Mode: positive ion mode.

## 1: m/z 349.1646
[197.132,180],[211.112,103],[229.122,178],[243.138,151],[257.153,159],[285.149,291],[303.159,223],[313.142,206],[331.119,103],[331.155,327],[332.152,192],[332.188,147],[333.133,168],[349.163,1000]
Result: Likely formula C19H24O6 ([M+H]+, ion C19H25O6+). Estimated probability 0.86. Eluted at 5.9 min.
Peak assignments: 349.163 = C19H25O6+ precursor; 333.133 = C18H21O6+ (loss of CH4); 331.155 = C19H23O5+ (loss of H2O); 313.142 = C19H21O4+ (loss of 2 H2O); 303.159 = C18H23O4+ (loss of CH2O2); 285.149 = C18H21O3+ (loss of CH2O2 + H2O); 257.153 = C17H21O2+ (loss of C2H4O4); 243.138 = C16H19O2+; 229.122 = C15H17O2+; 211.112 = C15H15O+; 197.132 = C15H17+

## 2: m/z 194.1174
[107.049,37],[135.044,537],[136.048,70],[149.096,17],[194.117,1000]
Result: Ion formula C11H16NO2+; adduct and structure open. Estimated probability 0.99. Eluted at 5.9 min.
Peak assignments: 194.117 = C11H16NO2+ precursor; 135.044 = C8H7O2+ (loss of C3H9N); 107.049 = C7H7O+ (loss of C4H9NO)

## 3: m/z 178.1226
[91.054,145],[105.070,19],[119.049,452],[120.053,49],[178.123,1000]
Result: Ion formula C11H16NO+; adduct and structure open. Estimated probability 1.00. Eluted at 6.0 min.
Peak assignments: 178.123 = C11H16NO+ precursor; 119.049 = C8H7O+ (loss of C3H9N); 105.070 = C8H9+ (loss of C3H7NO); 91.054 = C7H7+ (loss of C4H9NO)

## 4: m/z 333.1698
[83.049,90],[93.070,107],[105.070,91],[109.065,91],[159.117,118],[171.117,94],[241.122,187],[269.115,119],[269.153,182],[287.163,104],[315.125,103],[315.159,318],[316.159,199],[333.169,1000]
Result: Ion formula C19H25O5+; adduct and structure open. Estimated probability 0.98. Eluted at 6.0 min.
Peak assignments: 333.169 = C19H25O5+ precursor; 315.159 = C19H23O4+ (loss of H2O); 287.163 = C18H23O3+ (loss of CH2O2); 269.153 = C18H21O2+ (loss of CH2O2 + H2O); 241.122 = C16H17O2+ (loss of C3H8O3); 171.117 = C13H15+; 159.117 = C12H15+; 109.065 = C7H9O+; 105.070 = C8H9+; 93.070 = C7H9+; 83.049 = C5H7O+

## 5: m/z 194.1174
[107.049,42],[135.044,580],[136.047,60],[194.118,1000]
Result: Ion formula C11H16NO2+; adduct and structure open. Estimated probability 0.99. Eluted at 6.0 min.
Peak assignments: 194.118 = C11H16NO2+ precursor; 135.044 = C8H7O2+ (loss of C3H9N); 107.049 = C7H7O+ (loss of C4H9NO)

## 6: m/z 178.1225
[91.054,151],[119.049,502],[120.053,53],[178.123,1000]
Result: Ion formula C11H16NO+; adduct and structure open. Estimated probability 1.00. Eluted at 6.1 min.
Peak assignments: 178.123 = C11H16NO+ precursor; 119.049 = C8H7O+ (loss of C3H9N); 91.054 = C7H7+ (loss of C4H9NO)

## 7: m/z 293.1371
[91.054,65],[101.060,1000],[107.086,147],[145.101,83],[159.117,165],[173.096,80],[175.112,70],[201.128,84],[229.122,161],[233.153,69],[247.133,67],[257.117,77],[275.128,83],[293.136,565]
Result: Ion formula C16H21O5+; adduct and structure open. Estimated probability 0.93. Eluted at 6.1 min.
Peak assignments: 293.136 = C16H21O5+ precursor; 275.128 = C16H19O4+ (loss of H2O); 257.117 = C16H17O3+ (loss of 2 H2O); 247.133 = C15H19O3+ (loss of CH2O2); 229.122 = C15H17O2+ (loss of CH2O2 + H2O); 201.128 = C14H17O+ (loss of C2H4O4); 175.112 = C12H15O+; 173.096 = C12H13O+; 159.117 = C12H15+; 145.101 = C11H13+; 107.086 = C8H11+; 101.060 = C5H9O2+; 91.054 = C7H7+

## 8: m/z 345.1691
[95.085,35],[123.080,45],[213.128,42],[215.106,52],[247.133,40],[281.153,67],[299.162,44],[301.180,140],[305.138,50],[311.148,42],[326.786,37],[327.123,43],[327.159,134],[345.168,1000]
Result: Ion formula C20H25O5+; adduct and structure open. Estimated probability 0.99. Eluted at 6.1 min.
Peak assignments: 345.168 = C20H25O5+ precursor; 327.159 = C20H23O4+ (loss of H2O); 305.138 = C17H21O5+ (loss of C3H4); 301.180 = C19H25O3+ (loss of CO2); 281.153 = C19H21O2+ (loss of CH2O2 + H2O); 247.133 = C15H19O3+ (loss of C5H6O2); 215.106 = C14H15O2+; 213.128 = C15H17O+; 123.080 = C8H11O+; 95.085 = C7H11+

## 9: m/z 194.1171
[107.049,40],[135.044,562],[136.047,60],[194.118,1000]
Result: Ion formula C11H16NO2+; adduct and structure open. Estimated probability 0.99. Eluted at 6.1 min.
Peak assignments: 194.118 = C11H16NO2+ precursor; 135.044 = C8H7O2+ (loss of C3H9N); 107.049 = C7H7O+ (loss of C4H9NO)

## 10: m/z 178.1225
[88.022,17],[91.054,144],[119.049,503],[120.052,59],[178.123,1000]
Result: Ion formula C11H16NO+; adduct and structure open. Estimated probability 1.00. Eluted at 6.1 min.
Peak assignments: 178.123 = C11H16NO+ precursor; 119.049 = C8H7O+ (loss of C3H9N); 91.054 = C7H7+ (loss of C4H9NO)

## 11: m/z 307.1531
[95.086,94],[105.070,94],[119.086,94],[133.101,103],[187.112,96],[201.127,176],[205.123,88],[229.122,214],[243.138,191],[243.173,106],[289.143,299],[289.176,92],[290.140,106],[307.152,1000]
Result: Likely formula C17H22O5 ([M+H]+, ion C17H23O5+). Estimated probability 0.85. Eluted at 6.2 min.
Chance of each structure for C17H22O5 [M+H]+: Tenulin, CC1CC2OC(=O)C3(C)C2C(OC3(C)O)C2(C)C(=O)C=CC12 (0.49); Manginoid E, CC1CCC2C3(C)CC45CC12OC4(O3)C1(O)COC(C1)C5=O (0.05); not listed (0.46)
Peak assignments: 307.152 = C17H23O5+ precursor; 289.143 = C17H21O4+ (loss of H2O); 243.138 = C16H19O2+ (loss of CH2O2 + H2O); 229.122 = C15H17O2+ (loss of C2H6O3); 205.123 = C13H17O2+; 201.127 = C14H17O+; 187.112 = C13H15O+; 133.101 = C10H13+; 119.086 = C9H11+; 105.070 = C8H9+; 95.086 = C7H11+

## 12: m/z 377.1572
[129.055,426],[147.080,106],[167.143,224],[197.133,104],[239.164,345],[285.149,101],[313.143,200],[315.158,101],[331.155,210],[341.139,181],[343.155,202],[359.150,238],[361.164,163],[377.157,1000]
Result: Ion formula C20H25O7+; adduct and structure open. Estimated probability 1.00. Eluted at 6.2 min.
Peak assignments: 377.157 = C20H25O7+ precursor; 359.150 = C20H23O6+ (loss of H2O); 341.139 = C20H21O5+ (loss of 2 H2O); 331.155 = C19H23O5+ (loss of CH2O2); 315.158 = C19H23O4+ (loss of CH2O3); 313.143 = C19H21O4+ (loss of CH2O2 + H2O); 285.149 = C18H21O3+ (loss of C2H4O4); 197.133 = C15H17+; 167.143 = C11H19O+; 147.080 = C10H11O+; 129.055 = C6H9O3+

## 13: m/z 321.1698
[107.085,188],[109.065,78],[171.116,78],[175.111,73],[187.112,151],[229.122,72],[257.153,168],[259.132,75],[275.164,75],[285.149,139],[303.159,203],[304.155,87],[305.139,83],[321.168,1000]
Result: Ion formula C18H25O5+; adduct and structure open. Estimated probability 0.98. Eluted at 6.2 min.
Peak assignments: 321.168 = C18H25O5+ precursor; 305.139 = C17H21O5+ (loss of CH4); 303.159 = C18H23O4+ (loss of H2O); 285.149 = C18H21O3+ (loss of 2 H2O); 275.164 = C17H23O3+ (loss of CH2O2); 259.132 = C16H19O3+ (loss of C2H6O2); 257.153 = C17H21O2+ (loss of CH2O2 + H2O); 229.122 = C15H17O2+ (loss of C3H8O3); 187.112 = C13H15O+; 175.111 = C12H15O+; 171.116 = C13H15+; 109.065 = C7H9O+; 107.085 = C8H11+

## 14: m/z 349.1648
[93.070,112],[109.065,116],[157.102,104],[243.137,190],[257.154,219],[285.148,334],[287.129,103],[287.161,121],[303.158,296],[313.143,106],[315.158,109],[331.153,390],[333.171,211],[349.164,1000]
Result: Ion formula C19H25O6+; adduct and structure open. Estimated probability 1.00. Eluted at 6.2 min.
Peak assignments: 349.164 = C19H25O6+ precursor; 331.153 = C19H23O5+ (loss of H2O); 313.143 = C19H21O4+ (loss of 2 H2O); 303.158 = C18H23O4+ (loss of CH2O2); 287.129 = C17H19O4+ (loss of C2H6O2); 285.148 = C18H21O3+ (loss of CH2O2 + H2O); 257.154 = C17H21O2+ (loss of C2H4O4); 243.137 = C16H19O2+; 157.102 = C12H13+; 109.065 = C7H9O+; 93.070 = C7H9+

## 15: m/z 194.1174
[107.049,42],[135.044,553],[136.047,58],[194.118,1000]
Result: Ion formula C11H16NO2+; adduct and structure open. Estimated probability 0.99. Eluted at 6.2 min.
Peak assignments: 194.118 = C11H16NO2+ precursor; 135.044 = C8H7O2+ (loss of C3H9N); 107.049 = C7H7O+ (loss of C4H9NO)

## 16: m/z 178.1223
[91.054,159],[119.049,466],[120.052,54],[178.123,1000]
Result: Ion formula C11H16NO+; adduct and structure open. Estimated probability 1.00. Eluted at 6.3 min.
Peak assignments: 178.123 = C11H16NO+ precursor; 119.049 = C8H7O+ (loss of C3H9N); 91.054 = C7H7+ (loss of C4H9NO)

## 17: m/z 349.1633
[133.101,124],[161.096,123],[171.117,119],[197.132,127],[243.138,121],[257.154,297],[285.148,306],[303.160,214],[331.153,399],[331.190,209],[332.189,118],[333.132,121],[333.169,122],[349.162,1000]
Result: Best ion formula, uncertain: C19H25O6+. Estimated probability 0.85. Eluted at 6.3 min.
Peak assignments: 349.162 = C19H25O6+ precursor; 333.132 = C18H21O6+ (loss of CH4); 331.153 = C19H23O5+ (loss of H2O); 303.160 = C18H23O4+ (loss of CH2O2); 285.148 = C18H21O3+ (loss of CH2O2 + H2O); 257.154 = C17H21O2+ (loss of C2H4O4); 243.138 = C16H19O2+; 197.132 = C15H17+; 171.117 = C13H15+; 161.096 = C11H13O+; 133.101 = C10H13+

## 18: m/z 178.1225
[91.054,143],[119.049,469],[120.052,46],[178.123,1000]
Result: Ion formula C11H16NO+; adduct and structure open. Estimated probability 1.00. Eluted at 6.4 min.
Peak assignments: 178.123 = C11H16NO+ precursor; 119.049 = C8H7O+ (loss of C3H9N); 91.054 = C7H7+ (loss of C4H9NO)

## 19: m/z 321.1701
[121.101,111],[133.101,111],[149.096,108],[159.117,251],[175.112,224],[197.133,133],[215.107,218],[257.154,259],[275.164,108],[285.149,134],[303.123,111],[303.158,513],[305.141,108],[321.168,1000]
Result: Best ion formula, uncertain: C18H25O5+. Estimated probability 0.77. Eluted at 6.4 min.
Peak assignments: 321.168 = C18H25O5+ precursor; 303.158 = C18H23O4+ (loss of H2O); 285.149 = C18H21O3+ (loss of 2 H2O); 275.164 = C17H23O3+ (loss of CH2O2); 257.154 = C17H21O2+ (loss of CH2O2 + H2O); 215.107 = C14H15O2+; 197.133 = C15H17+; 175.112 = C12H15O+; 159.117 = C12H15+; 149.096 = C10H13O+; 133.101 = C10H13+; 121.101 = C9H13+

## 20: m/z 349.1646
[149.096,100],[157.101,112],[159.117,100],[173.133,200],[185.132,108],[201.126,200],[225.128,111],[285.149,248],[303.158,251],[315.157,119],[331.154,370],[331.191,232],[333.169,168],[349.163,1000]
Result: Likely formula C19H24O6 ([M+H]+, ion C19H25O6+). Estimated probability 0.84. Eluted at 6.4 min.
Chance of each structure for C19H24O6 [M+H]+: CC(CO)C1OC(=O)C=C2C3(C)CCCC4(C)C(=O)OC(C43)C3OC213 (0.05); Eurycomalactone, CC1=CC(=O)C(O)C2(C)C1CC(=O)C1(C)C3C(=O)OC(C3C)C(O)C12 (0.04); Abybetaomicin D, CC1CC(C)C(O)=C2C(=O)OC34CC(C)C5OC23C(CC4C5O)C1=O (0.03); not listed (0.88)
Peak assignments: 349.163 = C19H25O6+ precursor; 331.154 = C19H23O5+ (loss of H2O); 303.158 = C18H23O4+ (loss of CH2O2); 285.149 = C18H21O3+ (loss of CH2O2 + H2O); 225.128 = C16H17O+; 201.126 = C14H17O+; 185.132 = C14H17+; 173.133 = C13H17+; 159.117 = C12H15+; 157.101 = C12H13+; 149.096 = C10H13O+

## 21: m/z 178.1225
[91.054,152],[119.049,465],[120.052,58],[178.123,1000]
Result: Ion formula C11H16NO+; adduct and structure open. Estimated probability 1.00. Eluted at 6.5 min.
Peak assignments: 178.123 = C11H16NO+ precursor; 119.049 = C8H7O+ (loss of C3H9N); 91.054 = C7H7+ (loss of C4H9NO)

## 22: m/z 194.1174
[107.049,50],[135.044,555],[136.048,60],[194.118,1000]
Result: Ion formula C11H16NO2+; adduct and structure open. Estimated probability 0.99. Eluted at 6.5 min.
Peak assignments: 194.118 = C11H16NO2+ precursor; 135.044 = C8H7O2+ (loss of C3H9N); 107.049 = C7H7O+ (loss of C4H9NO)

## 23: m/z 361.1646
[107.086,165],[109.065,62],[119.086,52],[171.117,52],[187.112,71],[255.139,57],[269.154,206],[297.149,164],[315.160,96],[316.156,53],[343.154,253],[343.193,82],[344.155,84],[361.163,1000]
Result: Ion formula C20H25O6+; adduct and structure open. Estimated probability 1.00. Eluted at 6.5 min.
Peak assignments: 361.163 = C20H25O6+ precursor; 343.154 = C20H23O5+ (loss of H2O); 315.160 = C19H23O4+ (loss of CH2O2); 297.149 = C19H21O3+ (loss of CH2O2 + H2O); 269.154 = C18H21O2+ (loss of C2H4O4); 255.139 = C17H19O2+; 187.112 = C13H15O+; 171.117 = C13H15+; 119.086 = C9H11+; 109.065 = C7H9O+; 107.086 = C8H11+

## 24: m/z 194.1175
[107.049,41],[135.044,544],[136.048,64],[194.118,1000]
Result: Ion formula C11H16NO2+; adduct and structure open. Estimated probability 0.99. Eluted at 6.6 min.
Peak assignments: 194.118 = C11H16NO2+ precursor; 135.044 = C8H7O2+ (loss of C3H9N); 107.049 = C7H7O+ (loss of C4H9NO)

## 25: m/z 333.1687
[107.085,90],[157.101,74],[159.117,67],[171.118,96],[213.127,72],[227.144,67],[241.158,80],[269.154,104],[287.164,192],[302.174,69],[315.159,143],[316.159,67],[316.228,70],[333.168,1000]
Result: Ion formula C19H25O5+; adduct and structure open. Estimated probability 0.99. Eluted at 6.6 min.
Peak assignments: 333.168 = C19H25O5+ precursor; 315.159 = C19H23O4+ (loss of H2O); 287.164 = C18H23O3+ (loss of CH2O2); 269.154 = C18H21O2+ (loss of CH2O2 + H2O); 241.158 = C17H21O+ (loss of C2H4O4); 227.144 = C16H19O+; 213.127 = C15H17O+; 171.118 = C13H15+; 159.117 = C12H15+; 157.101 = C12H13+; 107.085 = C8H11+

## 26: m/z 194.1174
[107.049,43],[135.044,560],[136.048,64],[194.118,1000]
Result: Ion formula C11H16NO2+; adduct and structure open. Estimated probability 0.99. Eluted at 6.7 min.
Peak assignments: 194.118 = C11H16NO2+ precursor; 135.044 = C8H7O2+ (loss of C3H9N); 107.049 = C7H7O+ (loss of C4H9NO)

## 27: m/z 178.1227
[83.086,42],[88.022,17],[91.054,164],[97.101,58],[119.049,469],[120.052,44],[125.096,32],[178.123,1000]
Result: Ion formula C11H16NO+; adduct and structure open. Estimated probability 1.00. Eluted at 6.7 min.
Chance of each structure for C11H16NO [M]+: trimethyl(phenacyl)azanium, C[N+](C)(C)CC(=O)c1ccccc1 (0.26); not listed (0.74)
Peak assignments: 178.123 = C11H16NO+ precursor; 125.096 = C8H13O+ (loss of C3H3N); 119.049 = C8H7O+ (loss of C3H9N); 97.101 = C7H13+ (loss of C4H3NO); 91.054 = C7H7+ (loss of C4H9NO); 83.086 = C6H11+ (loss of C5H5NO)

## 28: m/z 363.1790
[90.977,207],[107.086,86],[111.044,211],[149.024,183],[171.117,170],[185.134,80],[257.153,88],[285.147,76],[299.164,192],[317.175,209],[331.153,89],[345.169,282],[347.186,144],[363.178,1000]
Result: Likely formula C20H26O6 ([M+H]+, ion C20H27O6+). Estimated probability 0.79. Eluted at 6.7 min.
Peak assignments: 363.178 = C20H27O6+ precursor; 345.169 = C20H25O5+ (loss of H2O); 331.153 = C19H23O5+ (loss of CH4O); 317.175 = C19H25O4+ (loss of CH2O2); 299.164 = C19H23O3+ (loss of CH2O2 + H2O); 285.147 = C18H21O3+ (loss of C2H6O3); 257.153 = C17H21O2+; 185.134 = C14H17+; 171.117 = C13H15+; 149.024 = C8H5O3+; 111.044 = C6H7O2+; 107.086 = C8H11+

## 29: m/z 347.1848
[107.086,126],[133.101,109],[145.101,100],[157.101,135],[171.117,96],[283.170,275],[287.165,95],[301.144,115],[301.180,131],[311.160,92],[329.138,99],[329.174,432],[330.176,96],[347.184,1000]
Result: Ion formula C20H27O5+; adduct and structure open. Estimated probability 0.99. Eluted at 6.7 min.
Peak assignments: 347.184 = C20H27O5+ precursor; 329.174 = C20H25O4+ (loss of H2O); 301.180 = C19H25O3+ (loss of CH2O2); 301.144 = C18H21O4+ (loss of C2H6O); 287.165 = C18H23O3+ (loss of C2H4O2); 283.170 = C19H23O2+ (loss of CH2O2 + H2O); 171.117 = C13H15+; 157.101 = C12H13+; 145.101 = C11H13+; 133.101 = C10H13+; 107.086 = C8H11+

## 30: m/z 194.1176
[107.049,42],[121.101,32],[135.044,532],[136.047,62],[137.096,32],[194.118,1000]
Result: Ion formula C11H16NO2+; adduct and structure open. Estimated probability 0.99. Eluted at 6.8 min.
Peak assignments: 194.118 = C11H16NO2+ precursor; 137.096 = C9H13O+ (loss of C2H3NO); 135.044 = C8H7O2+ (loss of C3H9N); 121.101 = C9H13+ (loss of C2H3NO2); 107.049 = C7H7O+ (loss of C4H9NO)

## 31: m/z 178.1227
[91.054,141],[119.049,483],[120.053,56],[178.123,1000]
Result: Ion formula C11H16NO+; adduct and structure open. Estimated probability 1.00. Eluted at 6.8 min.
Peak assignments: 178.123 = C11H16NO+ precursor; 119.049 = C8H7O+ (loss of C3H9N); 91.054 = C7H7+ (loss of C4H9NO)

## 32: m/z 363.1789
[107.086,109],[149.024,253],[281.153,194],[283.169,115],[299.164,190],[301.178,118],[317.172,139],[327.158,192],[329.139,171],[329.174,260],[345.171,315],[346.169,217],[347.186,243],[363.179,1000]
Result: Likely formula C20H26O6 ([M+H]+, ion C20H27O6+). Estimated probability 0.72. Eluted at 6.8 min.
Peak assignments: 363.179 = C20H27O6+ precursor; 345.171 = C20H25O5+ (loss of H2O); 329.139 = C19H21O5+ (loss of CH6O); 327.158 = C20H23O4+ (loss of 2 H2O); 301.178 = C19H25O3+ (loss of CH2O3); 299.164 = C19H23O3+ (loss of CH2O2 + H2O); 283.169 = C19H23O2+ (loss of CH4O4); 281.153 = C19H21O2+ (loss of CH6O4); 149.024 = C8H5O3+; 107.086 = C8H11+

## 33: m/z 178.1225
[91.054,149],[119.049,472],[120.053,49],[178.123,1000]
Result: Ion formula C11H16NO+; adduct and structure open. Estimated probability 1.00. Eluted at 6.9 min.
Peak assignments: 178.123 = C11H16NO+ precursor; 119.049 = C8H7O+ (loss of C3H9N); 91.054 = C7H7+ (loss of C4H9NO)

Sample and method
Source given for the study: environmental samples
Instrument: Q Exactive
Study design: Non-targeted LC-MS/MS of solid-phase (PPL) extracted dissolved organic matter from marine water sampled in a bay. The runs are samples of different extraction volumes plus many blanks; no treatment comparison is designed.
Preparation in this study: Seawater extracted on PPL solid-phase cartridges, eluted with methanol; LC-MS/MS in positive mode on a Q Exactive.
Method: positive mode
Material: seawater dissolved organic matter
Extract: PPL solid-phase extraction
Data set: Marine DOM Hawaii K-Bay Survey
Keywords: DOM, K-Bay, Hawaii, Environmental Metabolomics
